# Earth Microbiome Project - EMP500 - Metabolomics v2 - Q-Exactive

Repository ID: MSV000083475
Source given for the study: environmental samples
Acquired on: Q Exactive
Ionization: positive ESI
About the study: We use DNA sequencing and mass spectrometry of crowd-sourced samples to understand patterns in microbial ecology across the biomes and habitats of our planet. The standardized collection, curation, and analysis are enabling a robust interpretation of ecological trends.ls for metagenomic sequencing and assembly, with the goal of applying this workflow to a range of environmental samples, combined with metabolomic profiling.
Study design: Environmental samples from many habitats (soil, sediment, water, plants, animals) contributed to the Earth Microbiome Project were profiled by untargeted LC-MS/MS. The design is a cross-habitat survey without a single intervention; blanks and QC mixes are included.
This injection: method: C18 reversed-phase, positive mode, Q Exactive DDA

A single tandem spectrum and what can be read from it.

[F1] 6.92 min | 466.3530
Dominant, above 33% of base peak: 466.3535 [precursor] 294.2434 [C18H32NO2+]. Intermediate, 8-33%: 154.1228 [C9H16NO+] 172.1334 [C9H18NO2+] 277.2163 [C18H29O2+] 109.1012 [C8H13+] 97.1012 [C7H13+] 81.0701 [C6H9+] 295.2253. Minor, below 8%: 93.0697 [C7H9+] 67.0545 [C5H7+] 95.0854 [C7H11+] 133.1010 [C10H13+] 125.0964 [C8H13O+] 91.0538 [C7H7+] 85.1009 [C6H13+] 165.1256 130.8507 425.7880 84.9236 368.9101 121.1006 [C9H13+].
Assignment: Composition C27H48NO5+; not identified further. Confidence 0.94.
